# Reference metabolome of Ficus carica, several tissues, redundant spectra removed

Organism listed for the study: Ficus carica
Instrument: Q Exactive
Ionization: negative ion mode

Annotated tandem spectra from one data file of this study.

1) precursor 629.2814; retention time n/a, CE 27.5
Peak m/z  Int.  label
57.0345  0.77  C3H5O-
59.0138  1.00  C2H3O2-
61.9882  0.02
71.0137  0.06  C3H3O2-
73.0294  0.02
81.0347  0.04
85.0295  0.03
99.0452  0.97  C5H7O2-
101.0244  0.16  C4H5O3-
113.0242  0.02
125.0244  0.42  C6H5O3-
143.0347  0.03
441.2466  0.02
569.3642  0.03
Assignment: Composition C30H45O14-; not identified further. (p = 0.99)

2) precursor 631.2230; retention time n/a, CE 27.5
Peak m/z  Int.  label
57.0345  0.83  C3H5O-
59.0138  0.89  C2H3O2-
61.9882  0.02
71.0138  0.06  C3H3O2-
73.0293  0.03
81.0344  0.04
96.9600  0.04
99.0452  1.00  C5H7O2-
100.0485  0.02
101.0243  0.17  C4H5O3-
113.0245  0.03
125.0245  0.33  C6H5O3-
143.0349  0.03
161.0453  0.02
443.1923  0.02
Assignment: C28H39O16-; most likely C28H40O16 as [M-H]-. No structure assigned. (p = 0.95)

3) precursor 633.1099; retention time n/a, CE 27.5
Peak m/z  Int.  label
71.0138  0.10  C3H3O2-
72.9931  0.02
115.0038  0.31  C4H3O4-
133.0143  1.00  C4H5O5-
135.0452  0.19  C8H7O2-
179.0350  0.22  C9H7O4-
295.0461  0.07  C13H11O8-
Assignment: Ion formula probably C28H25O17-. (p = 0.86)

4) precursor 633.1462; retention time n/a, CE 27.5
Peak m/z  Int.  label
59.0137  0.02
71.0138  0.22  C3H3O2-
85.0298  0.04
89.0246  0.03
93.0347  0.07  C6H5O-
115.0037  0.32  C4H3O4-
119.0503  0.40  C8H7O-
133.0143  1.00  C4H5O5-
134.0375  0.07
135.0453  0.33  C8H7O2-
163.0401  0.82  C9H7O3-
164.0429  0.02
173.0454  0.27  C7H9O5-
177.0187  0.03
179.0349  0.34  C9H7O4-
191.0561  0.24  C7H11O6-
193.0505  0.10  C10H9O4-
279.0507  0.06  C13H11O7-
295.0457  0.03
353.0874  0.20  C16H17O9-
Assignment: C29H29O16-; most likely C29H30O16 as [M-H]-. No structure assigned. (p = 0.73)

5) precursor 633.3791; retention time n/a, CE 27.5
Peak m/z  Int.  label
61.9882  0.02
78.9591  0.02
116.9286  0.02
117.0346  0.26  C8H5O-
119.0504  0.08  C8H7O-
145.0295  0.82  C9H5O2-
146.0327  0.02
163.0403  0.07  C9H7O3-
589.3867  0.02
633.3790  1.00  C39H53O7- precursor
Assignment: C39H53O7-; most likely C39H54O7 as [M-H]-. No structure assigned. (p = 0.99).
Candidates for C39H54O7 [M-H]-, with the chance of each: 3-O-trans-p-coumaroyltormentic acid, CC1CCC2(C(=O)O)CCC3(C)C(=CCC4C5(C)CC(O)C(OC(=O)C=Cc6ccc(O)cc6)C(C)(C)C5CCC43C)C2C1(C)O 18%; 3-O-Coumaroylarjunolic acid, CC1(C)CCC2(C(=O)O)CCC3(C)C(=CCC4C5(C)CC(O)C(OC(=O)C=Cc6ccc(O)cc6)C(C)(CO)C5CCC43C)C2C1 4%; CC12C=C3CC(=O)C4C(C)(COC(=O)C=Cc5ccc(O)cc5)C(O)CCC4(C)C3CCC1C1(C)CCC(O)C(C)(CO)C1CC2 3%; not listed 75%

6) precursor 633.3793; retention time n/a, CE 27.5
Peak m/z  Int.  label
117.0347  0.24  C8H5O-
119.0503  0.04
145.0296  1.00  C9H5O2-
146.0330  0.03
163.0402  0.03
633.3790  0.73  C39H53O7- precursor
Assignment: C39H53O7-; most likely C39H54O7 as [M-H]-. No structure assigned. (p = 0.99).
Candidates for C39H54O7 [M-H]-, with the chance of each: 3-O-trans-p-coumaroyltormentic acid, CC1CCC2(C(=O)O)CCC3(C)C(=CCC4C5(C)CC(O)C(OC(=O)C=Cc6ccc(O)cc6)C(C)(C)C5CCC43C)C2C1(C)O 18%; 3-O-Coumaroylarjunolic acid, CC1(C)CCC2(C(=O)O)CCC3(C)C(=CCC4C5(C)CC(O)C(OC(=O)C=Cc6ccc(O)cc6)C(C)(CO)C5CCC43C)C2C1 4%; CC12C=C3CC(=O)C4C(C)(COC(=O)C=Cc5ccc(O)cc5)C(O)CCC4(C)C3CCC1C1(C)CCC(O)C(C)(CO)C1CC2 3%; not listed 75%

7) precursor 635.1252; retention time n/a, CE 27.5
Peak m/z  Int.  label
71.0138  0.09  C3H3O2-
105.0344  0.02
115.0037  0.28  C4H3O4-
133.0143  1.00  C4H5O5-
135.0452  0.24  C8H7O2-
177.0193  0.84  C9H5O4-
178.0228  0.04
179.0349  0.23  C9H7O4-
295.0456  0.02
339.0719  0.36  C15H15O9-
340.0753  0.02
Assignment: C28H27O17- fits the precursor and fragments; [M-H]- of C28H28O17. Structure not assigned.

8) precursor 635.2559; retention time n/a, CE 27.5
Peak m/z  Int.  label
59.0138  1.00  C2H3O2-
71.0138  0.48  C3H3O2-
73.0295  0.46  C3H5O2-
83.0139  0.10  C4H3O2-
85.0295  0.10  C4H5O2-
88.9882  0.08  C2HO4-
89.0245  0.28  C3H5O3-
101.0245  0.49  C4H5O3-
113.0246  0.22  C5H5O3-
115.0038  0.22  C4H3O4-
119.0349  0.14  C4H7O4-
133.0144  0.48  C4H5O5-
135.0454  0.16  C8H7O2-
143.0352  0.08  C6H7O4-
149.0459  0.07  C5H9O5-
152.0116  0.12  C7H4O4-•
161.0456  0.16  C6H9O5-
167.0350  0.34  C8H7O4-
179.0563  0.11  C6H11O6-
182.0226  0.09
197.0452  0.14  C9H9O5-
295.0968  0.08
Assignment: Ion formula probably C28H43O16-. (p = 0.63)

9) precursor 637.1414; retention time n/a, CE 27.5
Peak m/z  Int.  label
71.0138  0.10  C3H3O2-
115.0038  0.28  C4H3O4-
133.0144  1.00  C4H5O5-
135.0453  0.27  C8H7O2-
179.0351  0.24  C9H7O4-
295.0458  0.03
Assignment: Ion formula probably C28H29O17-. (p = 0.81)

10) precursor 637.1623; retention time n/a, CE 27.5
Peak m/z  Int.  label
71.0138  0.09  C3H3O2-
115.0038  0.28  C4H3O4-
133.0144  1.00  C4H5O5-
135.0453  0.23  C8H7O2-
179.0351  0.26  C9H7O4-
295.0459  0.07  C13H11O8-
Assignment: Ion formula probably C25H33O19-. (p = 0.82)

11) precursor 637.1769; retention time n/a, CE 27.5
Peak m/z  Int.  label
57.0343  0.07  C3H5O-
59.0138  0.94  C2H3O2-
61.9883  0.26
71.0138  0.29  C3H3O2-
72.9930  0.10  C2HO3-
73.0295  0.19  C3H5O2-
85.0294  0.12  C4H5O2-
89.0245  0.20  C3H5O3-
91.0188  0.16
101.0242  0.17  C4H5O3-
108.0216  0.22  C6H4O2-•
109.0295  0.08  C6H5O2-
113.0242  0.09  C5H5O3-
119.0349  0.07  C4H7O4-
123.0090  0.07
133.0140  0.08  C4H5O5-
135.0090  0.15
152.0114  0.20  C7H4O4-•
243.0660  1.00  C14H11O4-
387.1068  0.07
551.1754  0.09
593.1882  0.75  C28H33O14-
Assignment: Composition C29H33O16-; not identified further. (p = 0.99)

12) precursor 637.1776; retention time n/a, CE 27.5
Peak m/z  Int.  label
57.0345  0.58  C3H5O-
59.0138  1.00  C2H3O2-
61.9883  0.04
71.0138  0.12  C3H3O2-
73.0294  0.13  C3H5O2-
81.0345  0.04  C5H5O-
83.0138  0.04
85.0295  0.04
89.0245  0.03
96.9601  0.03
99.0452  0.81  C5H7O2-
101.0244  0.23  C4H5O3-
113.0244  0.06  C5H5O3-
121.0293  0.05  C7H5O2-
125.0245  0.48  C6H5O3-
131.0349  0.02
143.0353  0.04  C6H7O4-
161.0244  0.04
161.0444  0.04
203.0559  0.02
247.1326  0.02
577.3193  0.02
Assignment: C29H33O16-; most likely C29H34O16 as [M-H]-. No structure assigned. (p = 0.77).
Candidates for C29H34O16 [M-H]-, with the chance of each: COc1cc(C2=C(OC3OC(COC(=O)CC(C)(O)CC(=O)O)C(O)C(O)C3O)C=C3C(=CC(O)=CC3O)O2)cc(OC)c1O 20%; not listed 80%

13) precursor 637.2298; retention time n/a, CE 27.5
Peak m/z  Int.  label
59.0139  0.02  C2H3O2-
61.9882  0.03
71.0137  0.02  C3H3O2-
100.8708  0.01
223.0879  0.03
238.1100  0.02
400.2955  0.02
449.2004  0.02
461.1234  0.02
461.1921  0.02
487.1742  0.02
504.1811  0.02  C30H25F3NO3-
505.1895  0.05  C26H29F3N2O3P-
515.2087  0.03
543.2043  0.04  C29H31F3N2O3P-
546.1954  0.02  C27H32FN2O7P-•
561.2153  0.06  C29H33F3N2O4P-
564.2015  0.02
577.2113  0.02  C29H33F3N2O5P-
587.1913  0.04  C30H32F2NO7P-•
619.2203  0.05  C31H35F3N2O6P-
637.2294  1.00  C31H37F3N2O7P- precursor
Assignment: The ion is best explained as C31H37F3N2O7P-.

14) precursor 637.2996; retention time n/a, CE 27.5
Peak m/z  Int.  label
59.0139  0.24  C2H3O2-
61.9883  0.26
71.0138  0.34  C3H3O2-
83.0139  0.08  C4H3O2-
85.0297  0.12  C4H5O2-
87.0089  0.55  C3H3O3-
89.0245  0.35  C3H5O3-
101.0245  0.29  C4H5O3-
113.0247  0.41  C5H5O3-
119.0351  0.11  C4H7O4-
143.0350  0.10  C6H7O4-
161.0456  0.16  C6H9O5-
179.0561  0.16  C6H11O6-
277.2172  1.00  C18H29O2-
291.2334  0.28  C19H31O2-
319.2293  0.22  C20H31O3-
323.0983  0.55  C12H19O10-
341.1088  0.98  C12H21O11-
475.2481  0.18  C24H40ClO7-
577.2706  0.11
601.3231  0.38  C30H49O12-
637.2998  0.22  C30H50ClO12- precursor
Assignment: Composition C30H50ClO12-; not identified further. (p = 0.95)

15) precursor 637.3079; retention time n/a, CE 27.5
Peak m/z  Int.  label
59.0138  0.31  C2H3O2-
71.0139  0.12  C3H3O2-
73.0295  0.51  C3H5O2-
85.0296  0.03
89.0245  0.06  C3H5O3-
101.0243  0.08  C4H5O3-
113.0243  0.06  C5H5O3-
139.0765  0.02
259.1911  0.03
389.2547  0.12  C20H37O7-
441.2492  0.02
459.2601  0.06  C23H39O9-
477.2703  0.02
533.2970  0.03
551.3048  0.03
575.3069  0.03
593.3177  1.00  C28H49O13-
594.3231  0.11
Assignment: Composition C29H49O15-; not identified further. (p = 0.98)

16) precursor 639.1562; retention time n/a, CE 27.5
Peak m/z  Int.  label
71.0138  0.11  C3H3O2-
115.0036  0.29  C4H3O4-
133.0142  1.00  C4H5O5-
134.0372  0.02
135.0451  0.23  C8H7O2-
179.0348  0.25  C9H7O4-
295.0461  0.03
Assignment: Ion formula probably C28H31O17-. (p = 0.65)

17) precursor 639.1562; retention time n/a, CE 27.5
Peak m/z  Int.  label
71.0138  0.11  C3H3O2-
115.0037  0.27  C4H3O4-
133.0143  1.00  C4H5O5-
134.0180  0.02
135.0452  0.21  C8H7O2-
179.0349  0.22  C9H7O4-
295.0457  0.04  C13H11O8-
Assignment: Ion formula probably C28H31O17-. (p = 0.65)

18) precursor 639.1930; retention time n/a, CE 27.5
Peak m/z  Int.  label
59.0138  0.07  C2H3O2-
61.9883  0.04
71.0139  0.03
75.0087  0.05  C2H3O3-
130.0421  0.02
174.0321  0.20  C10H6O3-•
206.0219  0.13  C10H6O5-•
229.0868  1.00  C14H13O3-
230.0899  0.05
Assignment: C29H35O16-; most likely C29H36O16 as [M-H]-. No structure assigned. Class: Coumarins and derivatives. (p = 0.94)

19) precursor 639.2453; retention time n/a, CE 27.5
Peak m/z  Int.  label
178.0144  0.19
213.1027  0.15
460.2096  0.11
475.2471  0.19
476.2326  0.19
477.2288  0.28
490.2503  0.17
501.2312  0.49
502.2112  0.31
503.2078  0.22
519.2383  1.00
520.2406  0.12
533.2533  0.43
534.2419  0.17
545.2198  0.71
563.2290  0.94  C24H30F3N10OS-
564.2308  0.14
577.2447  0.92  C25H32F3N10OS-
578.2423  0.16
595.2538  0.16  C25H34F3N10O2S-
621.2354  0.26  C26H32F3N10O3S-
639.2433  0.22  C26H34F3N10O4S- precursor
Assignment: Ion C26H34F3N10O4S-; neutral C26H35F3N10O4S, RDBE 13; structure open.

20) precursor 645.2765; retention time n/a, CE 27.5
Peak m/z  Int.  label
57.0345  0.18  C3H5O-
59.0138  1.00  C2H3O2-
61.9884  0.10
71.0138  0.52  C3H3O2-
73.0295  0.27  C3H5O2-
83.0138  0.08  C4H3O2-
85.0295  0.12  C4H5O2-
89.0244  0.46  C3H5O3-
96.9602  0.05
99.0452  0.28  C5H7O2-
101.0244  0.38  C4H5O3-
113.0244  0.22  C5H5O3-
115.0036  0.09  C4H3O4-
119.0348  0.16  C4H7O4-
125.0244  0.14  C6H5O3-
133.0142  0.11  C4H5O5-
143.0354  0.06  C6H7O4-
161.0451  0.12  C6H9O5-
179.0559  0.09  C6H11O6-
279.1030  0.10  C18H15O3-
323.0926  0.18  C19H15O5-
529.1304  0.09
Assignment: Ion formula probably C30H45O15-. (p = 0.78)

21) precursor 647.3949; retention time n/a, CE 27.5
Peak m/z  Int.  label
105.0343  0.02  C7H5O-
132.0219  0.06
133.0296  0.18  C8H5O2-
134.0377  0.03
149.0605  0.02  C9H9O2-
160.0166  0.34
161.0215  0.01
175.0400  0.41  C10H7O3-
176.0435  0.02
177.0191  0.04  C9H5O4-
193.0503  0.02  C10H9O4-
453.3352  0.02
497.3257  0.01
632.3712  0.06  C39H52O7-•
647.3948  1.00  C40H55O7- precursor
Assignment: C40H55O7-; most likely C40H56O7 as [M-H]-. No structure assigned. Class: Prenol lipids. (p = 1.00).
Candidates for C40H56O7 [M-H]-, with the chance of each: Eucalyptolic acid, COc1cc(C=CC(=O)OC2C(O)CC3(C)C(CCC4(C)C3CC=C3C5CC(C)(C)CCC5(C(=O)O)CCC34C)C2(C)C)ccc1O 7%; COc1ccc(C=CC(=O)OC2C(O)CC3(C)C(CCC4(C)C3CC=C3C5C(C)C(C)CCC5(C(=O)O)CCC34C)C2(C)C)cc1O 3%; not listed 90%

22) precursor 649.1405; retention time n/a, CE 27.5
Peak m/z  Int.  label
59.0138  0.09  C2H3O2-
71.0137  0.12  C3H3O2-
72.9930  0.02
85.0295  0.02
89.0244  0.02
115.0037  0.32  C4H3O4-
133.0142  1.00  C4H5O5-
135.0452  0.23  C8H7O2-
177.0197  0.02
179.0349  0.25  C9H7O4-
191.0559  0.23  C7H11O6-
295.0454  0.05
353.0861  0.03
Assignment: C29H29O17-; most likely C29H30O17 as [M-H]-. No structure assigned. (p = 0.94)

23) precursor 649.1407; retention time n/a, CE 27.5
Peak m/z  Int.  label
71.0138  0.11  C3H3O2-
115.0037  0.28  C4H3O4-
133.0143  1.00  C4H5O5-
134.0178  0.02
135.0452  0.20  C8H7O2-
179.0350  0.25  C9H7O4-
191.0561  0.24  C7H11O6-
295.0447  0.04
353.0872  0.03
Assignment: C29H29O17-; most likely C29H30O17 as [M-H]-. No structure assigned. (p = 0.94)

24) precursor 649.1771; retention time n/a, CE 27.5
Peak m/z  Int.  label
59.0137  0.06  C2H3O2-
96.9601  0.06
255.0296  0.44
256.0368  0.05
269.0452  0.04
283.0244  0.18
284.0322  0.89  C15H8O6-•
285.0380  0.11
297.0400  0.13
298.0477  0.10
299.0557  1.00  C16H11O6-
300.0591  0.06
589.1509  0.02
607.1658  0.07
649.1763  0.92  C30H33O16- precursor
Assignment: C30H33O16-; most likely C30H34O16 as [M-H]-. No structure assigned. (p = 1.00).
Candidates for C30H34O16 [M-H]-, with the chance of each: COc1cc(-c2cc(=O)c3c(O)cc(OC4OC(COC(C)=O)C(O)C(O)C4OC4OC(C)C(O)C(O)C4O)cc3o2)ccc1O (in silico) 13%; not listed 87%

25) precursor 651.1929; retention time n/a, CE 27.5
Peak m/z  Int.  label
57.0345  1.00  C3H5O-
59.0138  0.20  C2H3O2-
61.9883  0.02
71.0137  0.05  C3H3O2-
73.0294  0.09  C3H5O2-
81.0347  0.04  C5H5O-
99.0452  0.82  C5H7O2-
101.0245  0.20  C4H5O3-
125.0245  0.67  C6H5O3-
143.0350  0.02
189.0924  0.03
199.0764  0.32  C13H11O2-
201.0919  0.02
211.0399  0.21  C13H7O3-
212.0468  0.05
227.0712  0.56  C14H11O3-
228.0752  0.03
239.1078  0.05  C16H15O2-
241.0871  0.04
259.0974  0.69  C15H15O4-
260.1015  0.03
273.1142  0.03
Assignment: C30H35O16-; most likely C30H36O16 as [M-H]-. No structure assigned. (p = 0.84)
